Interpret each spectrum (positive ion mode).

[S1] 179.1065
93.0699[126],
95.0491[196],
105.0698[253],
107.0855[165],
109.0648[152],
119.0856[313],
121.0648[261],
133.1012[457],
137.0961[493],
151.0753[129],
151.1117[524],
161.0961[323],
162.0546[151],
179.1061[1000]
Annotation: Composition C11H15O2+; not identified further. It comes off at 302 s.
Annotated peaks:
93.0699 = C7H9+ (loss of C4H6O2)
95.0491 = C6H7O+ (loss of C5H8O)
105.0698 = C8H9+ (loss of C3H6O2)
107.0855 = C8H11+ (loss of C3H4O2)
109.0648 = C7H9O+ (loss of C4H6O)
119.0856 = C9H11+ (loss of C2H4O2)
121.0648 = C8H9O+ (loss of C3H6O)
133.1012 = C10H13+ (loss of CH2O2)
137.0961 = C9H13O+ (loss of C2H2O)
151.0753 = C9H11O2+ (loss of C2H4)
151.1117 = C10H15O+ (loss of CO)
161.0961 = C11H13O+ (loss of H2O)
179.1061 = C11H15O2+ (precursor)

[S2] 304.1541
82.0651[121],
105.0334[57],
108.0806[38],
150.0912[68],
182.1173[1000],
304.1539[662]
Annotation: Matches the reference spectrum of Cocaine. Formula C17H21NO4, ion [M+H]+, structure COC(=O)C1C(OC(=O)c2ccccc2)CC2CCC1N2C. Belongs to Benzenoids > Benzene and substituted derivatives. It comes off at 302 s.
Annotated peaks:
82.0651 = C5H8N+
105.0334 = C7H5O+ benzoyl
108.0806 = C7H10N+ (loss of C10H12O4)
150.0912 = C9H12NO+ (loss of C8H10O3)
182.1173 = C10H16NO2+ (loss of C7H6O2)
304.1539 = C17H22NO4+ (precursor)

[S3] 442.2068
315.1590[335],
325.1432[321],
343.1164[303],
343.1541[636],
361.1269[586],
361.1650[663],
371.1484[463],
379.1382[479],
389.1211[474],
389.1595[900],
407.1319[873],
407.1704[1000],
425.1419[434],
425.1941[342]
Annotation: Likely formula C21H28O9 ([M+NH4]+, ion C21H32NO9+). It comes off at 302 s.
Annotated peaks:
315.1590 = C19H23O4+ (loss of C2H9NO5)
325.1432 = C20H21O4+ (loss of CH11NO5)
343.1541 = C20H23O5+ (loss of CH9NO4)
361.1650 = C20H25O6+ (loss of CH7NO3)
371.1484 = C21H23O6+ (loss of H9NO3)
379.1382 = C19H23O8+ (loss of C2H9NO)
389.1595 = C21H25O7+ (loss of 2 H2O + NH3)
407.1704 = C21H27O8+ (loss of H2O + NH3)

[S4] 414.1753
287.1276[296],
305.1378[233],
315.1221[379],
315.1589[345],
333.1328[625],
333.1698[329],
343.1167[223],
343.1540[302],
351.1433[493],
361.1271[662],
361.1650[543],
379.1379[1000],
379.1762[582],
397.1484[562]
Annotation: Likely formula C19H24O9 ([M+NH4]+, ion C19H28NO9+). It comes off at 303 s.
Annotated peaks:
287.1276 = C17H19O4+ (loss of C2H9NO5)
305.1378 = C17H21O5+ (loss of C2H7NO4)
315.1221 = C18H19O5+ (loss of CH9NO4)
333.1328 = C18H21O6+ (loss of CH7NO3)
343.1167 = C19H19O6+ (loss of H9NO3)
351.1433 = C18H23O7+ (loss of CH5NO2)
361.1271 = C19H21O7+ (loss of 2 H2O + NH3)
379.1379 = C19H23O8+ (loss of H2O + NH3)
397.1484 = C19H25O9+ (loss of NH3)

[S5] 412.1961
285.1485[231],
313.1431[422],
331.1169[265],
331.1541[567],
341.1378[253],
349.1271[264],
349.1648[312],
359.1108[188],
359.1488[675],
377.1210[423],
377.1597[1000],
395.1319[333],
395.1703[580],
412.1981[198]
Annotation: Likely formula C20H26O8 ([M+NH4]+, ion C20H30NO8+). It comes off at 303 s.
Annotated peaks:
285.1485 = C18H21O3+ (loss of C2H9NO5)
313.1431 = C19H21O4+ (loss of CH9NO4)
331.1169 = C18H19O6+ (loss of C2H11NO2)
331.1541 = C19H23O5+ (loss of CH7NO3)
341.1378 = C20H21O5+ (loss of H9NO3)
349.1271 = C18H21O7+ (loss of C2H9NO)
349.1648 = C19H25O6+ (loss of CH5NO2)
359.1488 = C20H23O6+ (loss of 2 H2O + NH3)
377.1597 = C20H25O7+ (loss of H2O + NH3)
395.1703 = C20H27O8+ (loss of NH3)
412.1981 = C20H30NO8+ (precursor)

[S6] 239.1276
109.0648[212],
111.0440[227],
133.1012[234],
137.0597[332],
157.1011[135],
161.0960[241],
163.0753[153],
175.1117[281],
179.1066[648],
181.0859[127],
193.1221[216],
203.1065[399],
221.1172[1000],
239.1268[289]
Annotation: Level 3: related to the [M+H-H2O]+ ion of artemisinin, CC1CCC2C(C)C(=O)OC3OC4(C)CCC1C32OO4, with -C2H2 (-26.0157 Da). That gives C13H19O4+. Treat the relationship as a lead only. It comes off at 303 s.
Annotated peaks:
109.0648 = C7H9O+ (loss of C6H10O3)
133.1012 = C10H13+ (loss of C3H6O4)
157.1011 = C12H13+ (loss of CH6O4)
161.0960 = C11H13O+ (loss of C2H6O3)
163.0753 = C10H11O2+ (loss of C3H8O2)
175.1117 = C12H15O+ (loss of CH2O2 + H2O)
179.1066 = C11H15O2+ (loss of C2H4O2)
181.0859 = C10H13O3+ (loss of C3H6O)
193.1221 = C12H17O2+ (loss of CH2O2)
203.1065 = C13H15O2+ (loss of 2 H2O)
221.1172 = C13H17O3+ (loss of H2O)
239.1268 = C13H19O4+ (precursor)

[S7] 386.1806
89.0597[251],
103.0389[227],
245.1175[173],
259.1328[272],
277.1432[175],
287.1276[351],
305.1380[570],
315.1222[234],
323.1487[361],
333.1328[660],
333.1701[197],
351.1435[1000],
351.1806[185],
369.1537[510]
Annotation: Likely formula C18H24O8 ([M+NH4]+, ion C18H28NO8+). It comes off at 303 s.
Annotated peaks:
89.0597 = C4H9O2+
103.0389 = C4H7O3+
245.1175 = C15H17O3+ (loss of C3H11NO5)
259.1328 = C16H19O3+ (loss of C2H9NO5)
277.1432 = C16H21O4+ (loss of C2H7NO4)
287.1276 = C17H19O4+ (loss of CH9NO4)
305.1380 = C17H21O5+ (loss of CH7NO3)
315.1222 = C18H19O5+ (loss of H9NO3)
323.1487 = C17H23O6+ (loss of CH5NO2)
333.1328 = C18H21O6+ (loss of 2 H2O + NH3)
351.1435 = C18H23O7+ (loss of H2O + NH3)
369.1537 = C18H25O8+ (loss of NH3)

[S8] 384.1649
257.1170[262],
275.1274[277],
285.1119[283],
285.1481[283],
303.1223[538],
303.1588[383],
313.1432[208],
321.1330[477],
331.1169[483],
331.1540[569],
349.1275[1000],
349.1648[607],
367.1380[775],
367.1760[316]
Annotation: Likely formula C18H22O8 ([M+NH4]+, ion C18H26NO8+). It comes off at 304 s.
Annotated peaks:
257.1170 = C16H17O3+ (loss of C2H9NO5)
275.1274 = C16H19O4+ (loss of C2H7NO4)
285.1119 = C17H17O4+ (loss of CH9NO4)
303.1223 = C17H19O5+ (loss of CH7NO3)
321.1330 = C17H21O6+ (loss of CH5NO2)
331.1169 = C18H19O6+ (loss of 2 H2O + NH3)
349.1275 = C18H21O7+ (loss of H2O + NH3)
367.1380 = C18H23O8+ (loss of NH3)

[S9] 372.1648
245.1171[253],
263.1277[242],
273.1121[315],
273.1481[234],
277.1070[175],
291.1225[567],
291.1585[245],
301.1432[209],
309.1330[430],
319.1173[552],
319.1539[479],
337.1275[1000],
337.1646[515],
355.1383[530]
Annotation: Likely formula C17H22O8 ([M+NH4]+, ion C17H26NO8+). It comes off at 304 s.
Annotated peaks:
245.1171 = C15H17O3+ (loss of C2H9NO5)
263.1277 = C15H19O4+ (loss of C2H7NO4)
273.1121 = C16H17O4+ (loss of CH9NO4)
277.1070 = C15H17O5+ (loss of C2H9NO3)
291.1225 = C16H19O5+ (loss of CH7NO3)
309.1330 = C16H21O6+ (loss of CH5NO2)
319.1173 = C17H19O6+ (loss of 2 H2O + NH3)
337.1275 = C17H21O7+ (loss of H2O + NH3)
355.1383 = C17H23O8+ (loss of NH3)

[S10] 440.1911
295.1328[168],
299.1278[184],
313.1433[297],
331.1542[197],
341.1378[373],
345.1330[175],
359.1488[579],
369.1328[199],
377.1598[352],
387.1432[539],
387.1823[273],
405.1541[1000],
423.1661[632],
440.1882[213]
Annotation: Composition C21H30NO9+; not identified further. It comes off at 304 s.
Annotated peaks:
295.1328 = C19H19O3+ (loss of C2H11NO6)
299.1278 = C18H19O4+ (loss of C3H11NO5)
313.1433 = C19H21O4+ (loss of C2H9NO5)
331.1542 = C19H23O5+ (loss of C2H7NO4)
341.1378 = C20H21O5+ (loss of CH9NO4)
345.1330 = C19H21O6+ (loss of C2H9NO3)
359.1488 = C20H23O6+ (loss of CH7NO3)
369.1328 = C21H21O6+ (loss of H9NO3)
377.1598 = C20H25O7+ (loss of CH5NO2)
387.1432 = C21H23O7+ (loss of 2 H2O + NH3)
405.1541 = C21H25O8+ (loss of H2O + NH3)
423.1661 = C21H27O9+ (loss of NH3)
440.1882 = C21H30NO9+ (precursor)

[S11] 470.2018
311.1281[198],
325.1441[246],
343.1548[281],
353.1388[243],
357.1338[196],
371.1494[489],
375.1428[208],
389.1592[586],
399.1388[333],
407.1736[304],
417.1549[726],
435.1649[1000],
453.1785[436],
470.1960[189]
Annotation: Likely formula C22H28O10 ([M+NH4]+, ion C22H32NO10+). It comes off at 305 s.
Annotated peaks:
311.1281 = C19H19O4+ (loss of C3H13NO6)
325.1441 = C20H21O4+ (loss of C2H11NO6)
343.1548 = C20H23O5+ (loss of C2H9NO5)
353.1388 = C21H21O5+ (loss of CH11NO5)
357.1338 = C20H21O6+ (loss of C2H11NO4)
371.1494 = C21H23O6+ (loss of CH9NO4)
375.1428 = C20H23O7+ (loss of C2H9NO3)
389.1592 = C21H25O7+ (loss of CH7NO3)
417.1549 = C22H25O8+ (loss of 2 H2O + NH3)
435.1649 = C22H27O9+ (loss of H2O + NH3)

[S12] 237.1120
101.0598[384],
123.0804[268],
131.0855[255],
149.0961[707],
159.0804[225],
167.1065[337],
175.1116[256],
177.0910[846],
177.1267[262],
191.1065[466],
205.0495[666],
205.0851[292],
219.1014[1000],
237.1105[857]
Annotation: Unassigned. It comes off at 305 s.

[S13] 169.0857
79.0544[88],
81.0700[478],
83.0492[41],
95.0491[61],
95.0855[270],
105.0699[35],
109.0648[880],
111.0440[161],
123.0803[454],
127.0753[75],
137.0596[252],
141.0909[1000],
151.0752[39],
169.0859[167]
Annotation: Composition C9H13O3+; not identified further. It comes off at 306 s.
Annotated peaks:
79.0544 = C6H7+ (loss of C3H6O3)
81.0700 = C6H9+ (loss of C3H4O3)
83.0492 = C5H7O+ (loss of C4H6O2)
95.0491 = C6H7O+ (loss of C3H6O2)
95.0855 = C7H11+ (loss of C2H2O3)
109.0648 = C7H9O+ (loss of C2H4O2)
111.0440 = C6H7O2+ (loss of C3H6O)
127.0753 = C7H11O2+ (loss of C2H2O)
137.0596 = C8H9O2+ (loss of CH4O)
141.0909 = C8H13O2+ (loss of CO)
169.0859 = C9H13O3+ (precursor)

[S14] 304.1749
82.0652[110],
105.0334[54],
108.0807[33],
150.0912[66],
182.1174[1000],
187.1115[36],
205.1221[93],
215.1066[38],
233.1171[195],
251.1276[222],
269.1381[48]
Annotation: Composition C14H26NO6+; not identified further. It comes off at 306 s.
Annotated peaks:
105.0334 = C7H5O+ (loss of C7H21NO5)
150.0912 = C9H12NO+ (loss of C5H14O5)
182.1174 = C10H16NO2+ (loss of C4H10O4)
205.1221 = C13H17O2+ (loss of CH9NO4)
233.1171 = C14H17O3+ (loss of H9NO3)
251.1276 = C14H19O4+ (loss of 2 H2O + NH3)
269.1381 = C14H21O5+ (loss of H2O + NH3)

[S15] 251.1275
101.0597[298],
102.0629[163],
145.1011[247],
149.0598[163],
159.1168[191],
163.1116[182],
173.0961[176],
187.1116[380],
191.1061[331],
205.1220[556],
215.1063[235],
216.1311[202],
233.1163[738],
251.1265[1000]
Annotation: Composition C14H19O4+; not identified further. It comes off at 307 s.
Annotated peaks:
101.0597 = C5H9O2+ (loss of C9H10O2)
145.1011 = C11H13+ (loss of C3H6O4)
149.0598 = C9H9O2+ (loss of C5H10O2)
159.1168 = C12H15+ (loss of C2H4O4)
163.1116 = C11H15O+ (loss of C3H4O3)
173.0961 = C12H13O+ (loss of C2H6O3)
187.1116 = C13H15O+ (loss of CH2O2 + H2O)
191.1061 = C12H15O2+ (loss of C2H4O2)
205.1220 = C13H17O2+ (loss of CH2O2)
215.1063 = C14H15O2+ (loss of 2 H2O)
233.1163 = C14H17O3+ (loss of H2O)
251.1265 = C14H19O4+ (precursor)

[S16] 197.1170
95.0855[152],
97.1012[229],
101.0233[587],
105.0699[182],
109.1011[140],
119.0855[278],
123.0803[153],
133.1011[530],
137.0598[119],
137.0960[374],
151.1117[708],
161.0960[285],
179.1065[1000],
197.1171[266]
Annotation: Composition C11H17O3+; not identified further. It comes off at 307 s.
Annotated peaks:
95.0855 = C7H11+ (loss of C4H6O3)
97.1012 = C7H13+ (loss of C4H4O3)
101.0233 = C4H5O3+ (loss of C7H12)
105.0699 = C8H9+ (loss of C3H8O3)
109.1011 = C8H13+ (loss of C3H4O3)
119.0855 = C9H11+ (loss of C2H6O3)
133.1011 = C10H13+ (loss of CH2O2 + H2O)
137.0598 = C8H9O2+ (loss of C3H8O)
137.0960 = C9H13O+ (loss of C2H4O2)
151.1117 = C10H15O+ (loss of CH2O2)
161.0960 = C11H13O+ (loss of 2 H2O)
179.1065 = C11H15O2+ (loss of H2O)
197.1171 = C11H17O3+ (precursor)

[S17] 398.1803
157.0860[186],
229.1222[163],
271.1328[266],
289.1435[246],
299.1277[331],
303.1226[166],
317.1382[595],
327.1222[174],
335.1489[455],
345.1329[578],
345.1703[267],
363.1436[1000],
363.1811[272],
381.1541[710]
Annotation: Likely formula C19H24O8 ([M+NH4]+, ion C19H28NO8+). It comes off at 307 s.
Annotated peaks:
157.0860 = C8H13O3+
229.1222 = C15H17O2+ (loss of C4H11NO6)
271.1328 = C17H19O3+ (loss of C2H9NO5)
289.1435 = C17H21O4+ (loss of C2H7NO4)
299.1277 = C18H19O4+ (loss of CH9NO4)
303.1226 = C17H19O5+ (loss of C2H9NO3)
317.1382 = C18H21O5+ (loss of CH7NO3)
327.1222 = C19H19O5+ (loss of H9NO3)
335.1489 = C18H23O6+ (loss of CH5NO2)
345.1329 = C19H21O6+ (loss of 2 H2O + NH3)
363.1436 = C19H23O7+ (loss of H2O + NH3)
381.1541 = C19H25O8+ (loss of NH3)

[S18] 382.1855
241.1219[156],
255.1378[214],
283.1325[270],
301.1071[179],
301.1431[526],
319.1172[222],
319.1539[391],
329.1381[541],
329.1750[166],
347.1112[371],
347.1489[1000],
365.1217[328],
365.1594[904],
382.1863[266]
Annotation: Likely formula C19H24O7 ([M+NH4]+, ion C19H28NO7+). It comes off at 309 s.
Annotated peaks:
241.1219 = C16H17O2+ (loss of C3H11NO5)
255.1378 = C17H19O2+ (loss of C2H9NO5)
283.1325 = C18H19O3+ (loss of CH9NO4)
301.1071 = C17H17O5+ (loss of C2H11NO2)
301.1431 = C18H21O4+ (loss of CH7NO3)
319.1172 = C17H19O6+ (loss of C2H9NO)
319.1539 = C18H23O5+ (loss of CH5NO2)
329.1381 = C19H21O5+ (loss of 2 H2O + NH3)
347.1489 = C19H23O6+ (loss of H2O + NH3)
365.1594 = C19H25O7+ (loss of NH3)
382.1863 = C19H28NO7+ (precursor)

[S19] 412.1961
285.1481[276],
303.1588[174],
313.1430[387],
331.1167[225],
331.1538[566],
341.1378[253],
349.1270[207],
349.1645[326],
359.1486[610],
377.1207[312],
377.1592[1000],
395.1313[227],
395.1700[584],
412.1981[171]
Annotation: Likely formula C20H26O8 ([M+NH4]+, ion C20H30NO8+). It comes off at 309 s.
Annotated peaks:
285.1481 = C18H21O3+ (loss of C2H9NO5)
303.1588 = C18H23O4+ (loss of C2H7NO4)
313.1430 = C19H21O4+ (loss of CH9NO4)
331.1167 = C18H19O6+ (loss of C2H11NO2)
331.1538 = C19H23O5+ (loss of CH7NO3)
341.1378 = C20H21O5+ (loss of H9NO3)
349.1645 = C19H25O6+ (loss of CH5NO2)
359.1486 = C20H23O6+ (loss of 2 H2O + NH3)
377.1592 = C20H25O7+ (loss of H2O + NH3)
395.1700 = C20H27O8+ (loss of NH3)
412.1981 = C20H30NO8+ (precursor)

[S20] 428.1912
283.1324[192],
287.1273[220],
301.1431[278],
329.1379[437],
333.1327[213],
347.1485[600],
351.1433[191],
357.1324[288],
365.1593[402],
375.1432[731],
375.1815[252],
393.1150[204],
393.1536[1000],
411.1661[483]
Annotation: Likely formula C20H26O9 ([M+NH4]+, ion C20H30NO9+). It comes off at 309 s.
Annotated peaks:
283.1324 = C18H19O3+ (loss of C2H11NO6)
287.1273 = C17H19O4+ (loss of C3H11NO5)
301.1431 = C18H21O4+ (loss of C2H9NO5)
329.1379 = C19H21O5+ (loss of CH9NO4)
333.1327 = C18H21O6+ (loss of C2H9NO3)
347.1485 = C19H23O6+ (loss of CH7NO3)
351.1433 = C18H23O7+ (loss of C2H7NO2)
357.1324 = C20H21O6+ (loss of H9NO3)
365.1593 = C19H25O7+ (loss of CH5NO2)
375.1432 = C20H23O7+ (loss of 2 H2O + NH3)
393.1536 = C20H25O8+ (loss of H2O + NH3)
411.1661 = C20H27O9+ (loss of NH3)

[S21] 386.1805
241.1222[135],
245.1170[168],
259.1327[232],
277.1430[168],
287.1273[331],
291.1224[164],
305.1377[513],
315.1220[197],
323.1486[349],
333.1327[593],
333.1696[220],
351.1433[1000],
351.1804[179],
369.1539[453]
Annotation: Likely formula C18H24O8 ([M+NH4]+, ion C18H28NO8+). It comes off at 310 s.
Annotated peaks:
241.1222 = C16H17O2+ (loss of C2H11NO6)
245.1170 = C15H17O3+ (loss of C3H11NO5)
259.1327 = C16H19O3+ (loss of C2H9NO5)
277.1430 = C16H21O4+ (loss of C2H7NO4)
287.1273 = C17H19O4+ (loss of CH9NO4)
291.1224 = C16H19O5+ (loss of C2H9NO3)
305.1377 = C17H21O5+ (loss of CH7NO3)
315.1220 = C18H19O5+ (loss of H9NO3)
323.1486 = C17H23O6+ (loss of CH5NO2)
333.1327 = C18H21O6+ (loss of 2 H2O + NH3)
351.1433 = C18H23O7+ (loss of H2O + NH3)
369.1539 = C18H25O8+ (loss of NH3)

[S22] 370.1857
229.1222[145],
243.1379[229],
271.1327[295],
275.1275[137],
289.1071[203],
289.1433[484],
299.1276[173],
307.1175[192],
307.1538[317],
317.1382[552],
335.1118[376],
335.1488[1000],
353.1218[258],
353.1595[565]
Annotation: Likely formula C18H24O7 ([M+NH4]+, ion C18H28NO7+). It comes off at 310 s.
Annotated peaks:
229.1222 = C15H17O2+ (loss of C3H11NO5)
243.1379 = C16H19O2+ (loss of C2H9NO5)
271.1327 = C17H19O3+ (loss of CH9NO4)
275.1275 = C16H19O4+ (loss of C2H9NO3)
289.1071 = C16H17O5+ (loss of C2H11NO2)
289.1433 = C17H21O4+ (loss of CH7NO3)
299.1276 = C18H19O4+ (loss of H9NO3)
307.1175 = C16H19O6+ (loss of C2H9NO)
307.1538 = C17H23O5+ (loss of CH5NO2)
317.1382 = C18H21O5+ (loss of 2 H2O + NH3)
335.1488 = C18H23O6+ (loss of H2O + NH3)
353.1595 = C18H25O7+ (loss of NH3)

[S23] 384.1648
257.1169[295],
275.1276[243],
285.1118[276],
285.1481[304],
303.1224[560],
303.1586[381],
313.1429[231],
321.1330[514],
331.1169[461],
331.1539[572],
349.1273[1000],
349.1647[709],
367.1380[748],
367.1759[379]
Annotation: Likely formula C18H22O8 ([M+NH4]+, ion C18H26NO8+). It comes off at 310 s.
Annotated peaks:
257.1169 = C16H17O3+ (loss of C2H9NO5)
275.1276 = C16H19O4+ (loss of C2H7NO4)
285.1118 = C17H17O4+ (loss of CH9NO4)
303.1224 = C17H19O5+ (loss of CH7NO3)
321.1330 = C17H21O6+ (loss of CH5NO2)
331.1169 = C18H19O6+ (loss of 2 H2O + NH3)
349.1273 = C18H21O7+ (loss of H2O + NH3)
367.1380 = C18H23O8+ (loss of NH3)

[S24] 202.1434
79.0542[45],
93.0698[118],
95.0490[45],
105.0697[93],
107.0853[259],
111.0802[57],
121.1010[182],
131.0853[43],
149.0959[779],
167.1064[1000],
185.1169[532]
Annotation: Likely formula C10H16O3 ([M+NH4]+, ion C10H20NO3+). Class: Lactones. It comes off at 310 s.
Annotated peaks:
79.0542 = C6H7+ (loss of C4H13NO3)
93.0698 = C7H9+ (loss of C3H11NO3)
95.0490 = C6H7O+ (loss of C4H13NO2)
105.0697 = C8H9+ (loss of C2H11NO3)
107.0853 = C8H11+ (loss of C2H9NO3)
111.0802 = C7H11O+ (loss of C3H9NO2)
131.0853 = C10H11+ (loss of H9NO3)
149.0959 = C10H13O+ (loss of 2 H2O + NH3)
167.1064 = C10H15O2+ (loss of H2O + NH3)
185.1169 = C10H17O3+ (loss of NH3)
Chance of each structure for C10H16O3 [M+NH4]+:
17% CC(=O)CCCCC1CCC(=O)O1 (in silico)
3% CC(=O)CCC1CC(=O)OC1(C)C
3% 6,6-dimethyl-5-(2-oxopropyl)oxan-2-one, CC(=O)CC1CCC(=O)OC1(C)C
77% none of these

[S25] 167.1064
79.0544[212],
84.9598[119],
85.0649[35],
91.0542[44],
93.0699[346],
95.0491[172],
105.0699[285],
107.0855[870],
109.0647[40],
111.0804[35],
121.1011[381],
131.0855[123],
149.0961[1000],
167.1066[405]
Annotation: Composition C10H15O2+; not identified further. May be an in-source fragment. It comes off at 311 s.
Annotated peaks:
79.0544 = C6H7+ (loss of C4H8O2)
91.0542 = C7H7+ (loss of C3H8O2)
93.0699 = C7H9+ (loss of C3H6O2)
95.0491 = C6H7O+ (loss of C4H8O)
105.0699 = C8H9+ (loss of C2H6O2)
107.0855 = C8H11+ (loss of C2H4O2)
131.0855 = C10H11+ (loss of 2 H2O)
149.0961 = C10H13O+ (loss of H2O)
167.1066 = C10H15O2+ (precursor)

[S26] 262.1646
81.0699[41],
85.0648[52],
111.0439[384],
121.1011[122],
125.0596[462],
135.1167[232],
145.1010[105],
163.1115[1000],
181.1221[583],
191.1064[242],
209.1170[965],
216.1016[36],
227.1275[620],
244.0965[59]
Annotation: Likely formula C12H20O5 ([M+NH4]+, ion C12H24NO5+). It comes off at 312 s.
Annotated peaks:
81.0699 = C6H9+ (loss of C6H15NO5)
85.0648 = C5H9O+ (loss of C7H15NO4)
111.0439 = C6H7O2+ (loss of C6H17NO3)
125.0596 = C7H9O2+ (loss of C5H15NO3)
135.1167 = C10H15+ (loss of C2H9NO5)
145.1010 = C11H13+ (loss of CH11NO5)
163.1115 = C11H15O+ (loss of CH9NO4)
181.1221 = C11H17O2+ (loss of CH7NO3)
191.1064 = C12H15O2+ (loss of H9NO3)
209.1170 = C12H17O3+ (loss of 2 H2O + NH3)
227.1275 = C12H19O4+ (loss of H2O + NH3)

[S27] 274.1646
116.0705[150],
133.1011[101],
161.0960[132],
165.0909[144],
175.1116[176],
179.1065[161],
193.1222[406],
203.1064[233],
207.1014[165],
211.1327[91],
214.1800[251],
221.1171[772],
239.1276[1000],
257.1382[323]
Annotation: Composition C13H24NO5+; not identified further. It comes off at 312 s.
Annotated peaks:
133.1011 = C10H13+ (loss of C3H11NO5)
161.0960 = C11H13O+ (loss of C2H11NO4)
165.0909 = C10H13O2+ (loss of C3H11NO3)
175.1116 = C12H15O+ (loss of CH9NO4)
179.1065 = C11H15O2+ (loss of C2H9NO3)
193.1222 = C12H17O2+ (loss of CH7NO3)
203.1064 = C13H15O2+ (loss of H9NO3)
207.1014 = C12H15O3+ (loss of CH9NO2)
211.1327 = C12H19O3+ (loss of CH5NO2)
221.1171 = C13H17O3+ (loss of 2 H2O + NH3)
239.1276 = C13H19O4+ (loss of H2O + NH3)
257.1382 = C13H21O5+ (loss of NH3)

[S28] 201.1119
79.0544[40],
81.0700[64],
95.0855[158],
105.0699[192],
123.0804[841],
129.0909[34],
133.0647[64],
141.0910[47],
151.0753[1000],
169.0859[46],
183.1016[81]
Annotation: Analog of Cantharidin (CC12C(=O)OC(=O)C1(C)C1CCC2O1); mass difference +4.0313, +H4. Likely C10H16O4, observed as [M+H]+. Treat the relationship as a lead only. It comes off at 313 s.
Annotated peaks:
79.0544 = C6H7+ (loss of C4H10O4)
81.0700 = C6H9+ (loss of C4H8O4)
95.0855 = C7H11+ (loss of C3H6O4)
105.0699 = C8H9+ (loss of C2H8O4)
129.0909 = C7H13O2+ (loss of C3H4O2)
133.0647 = C9H9O+ (loss of CH8O3)
141.0910 = C8H13O2+ (loss of C2H4O2)
151.0753 = C9H11O2+ (loss of CH6O2)
169.0859 = C9H13O3+ (loss of CH4O)
183.1016 = C10H15O3+ (loss of H2O)

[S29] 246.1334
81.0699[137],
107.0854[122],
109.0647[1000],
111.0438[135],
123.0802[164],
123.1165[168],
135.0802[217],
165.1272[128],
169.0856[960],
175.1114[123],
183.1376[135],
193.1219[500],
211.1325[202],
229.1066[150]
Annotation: Likely formula C11H16O5 ([M+NH4]+, ion C11H20NO5+). It comes off at 313 s.
Annotated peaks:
81.0699 = C6H9+ (loss of C5H11NO5)
107.0854 = C8H11+ (loss of C3H9NO5)
109.0647 = C7H9O+ (loss of C4H11NO4)
111.0438 = C6H7O2+ (loss of C5H13NO3)
123.1165 = C9H15+ (loss of C2H5NO5)
135.0802 = C9H11O+ (loss of C2H9NO4)
169.0856 = C9H13O3+ (loss of C2H7NO2)
229.1066 = C11H17O5+ (loss of NH3)

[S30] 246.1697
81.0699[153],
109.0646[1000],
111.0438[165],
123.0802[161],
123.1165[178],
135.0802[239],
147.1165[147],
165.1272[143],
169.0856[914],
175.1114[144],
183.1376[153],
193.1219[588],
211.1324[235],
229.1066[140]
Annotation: Composition C12H24NO4+; not identified further. It comes off at 313 s.
Annotated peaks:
81.0699 = C6H9+ (loss of C6H15NO4)
109.0646 = C7H9O+ (loss of C5H15NO3)
111.0438 = C6H7O2+ (loss of C6H17NO2)
123.1165 = C9H15+ (loss of C3H9NO4)
135.0802 = C9H11O+ (loss of C3H13NO3)
147.1165 = C11H15+ (loss of CH9NO4)
165.1272 = C11H17O+ (loss of CH7NO3)
169.0856 = C9H13O3+ (loss of C3H11NO)
175.1114 = C12H15O+ (loss of H9NO3)
183.1376 = C11H19O2+ (loss of CH5NO2)
193.1219 = C12H17O2+ (loss of 2 H2O + NH3)
211.1324 = C12H19O3+ (loss of H2O + NH3)

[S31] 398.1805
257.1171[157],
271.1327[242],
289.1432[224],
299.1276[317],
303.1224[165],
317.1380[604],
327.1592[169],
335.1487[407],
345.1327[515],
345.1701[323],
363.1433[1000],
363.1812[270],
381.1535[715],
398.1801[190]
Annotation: Likely formula C19H24O8 ([M+NH4]+, ion C19H28NO8+). It comes off at 314 s.
Annotated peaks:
257.1171 = C16H17O3+ (loss of C3H11NO5)
271.1327 = C17H19O3+ (loss of C2H9NO5)
289.1432 = C17H21O4+ (loss of C2H7NO4)
299.1276 = C18H19O4+ (loss of CH9NO4)
303.1224 = C17H19O5+ (loss of C2H9NO3)
317.1380 = C18H21O5+ (loss of CH7NO3)
335.1487 = C18H23O6+ (loss of CH5NO2)
345.1327 = C19H21O6+ (loss of 2 H2O + NH3)
363.1433 = C19H23O7+ (loss of H2O + NH3)
381.1535 = C19H25O8+ (loss of NH3)
398.1801 = C19H28NO8+ (precursor)

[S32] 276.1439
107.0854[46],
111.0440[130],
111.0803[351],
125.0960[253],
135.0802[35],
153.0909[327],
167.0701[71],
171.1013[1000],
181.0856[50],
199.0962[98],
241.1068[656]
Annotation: Composition C12H22NO6+; not identified further. It comes off at 314 s.
Annotated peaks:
107.0854 = C8H11+ (loss of C4H11NO6)
111.0440 = C6H7O2+ (loss of C6H15NO4)
111.0803 = C7H11O+ (loss of C5H11NO5)
125.0960 = C8H13O+ (loss of C4H9NO5)
153.0909 = C9H13O2+ (loss of C3H9NO4)
167.0701 = C9H11O3+ (loss of C3H11NO3)
171.1013 = C9H15O3+ (loss of C3H7NO3)
181.0856 = C10H13O3+ (loss of C2H9NO3)
199.0962 = C10H15O4+ (loss of C2H7NO2)
241.1068 = C12H17O5+ (loss of H2O + NH3)

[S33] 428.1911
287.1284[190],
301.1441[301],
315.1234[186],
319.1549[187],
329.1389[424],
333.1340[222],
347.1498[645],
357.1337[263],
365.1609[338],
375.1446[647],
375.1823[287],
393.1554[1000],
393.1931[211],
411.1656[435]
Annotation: Likely formula C20H26O9 ([M+NH4]+, ion C20H30NO9+). It comes off at 315 s.
Annotated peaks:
287.1284 = C17H19O4+ (loss of C3H11NO5)
301.1441 = C18H21O4+ (loss of C2H9NO5)
315.1234 = C18H19O5+ (loss of C2H11NO4)
319.1549 = C18H23O5+ (loss of C2H7NO4)
329.1389 = C19H21O5+ (loss of CH9NO4)
333.1340 = C18H21O6+ (loss of C2H9NO3)
347.1498 = C19H23O6+ (loss of CH7NO3)
357.1337 = C20H21O6+ (loss of H9NO3)
375.1446 = C20H23O7+ (loss of 2 H2O + NH3)
393.1554 = C20H25O8+ (loss of H2O + NH3)
411.1656 = C20H27O9+ (loss of NH3)

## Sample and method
Source given for the study: environmental samples
Instrument: Q Exactive
Run details: extract: solid phase extraction (PPL); material: surface seawater dissolved organic matter; setting: pier surface seawater
Project: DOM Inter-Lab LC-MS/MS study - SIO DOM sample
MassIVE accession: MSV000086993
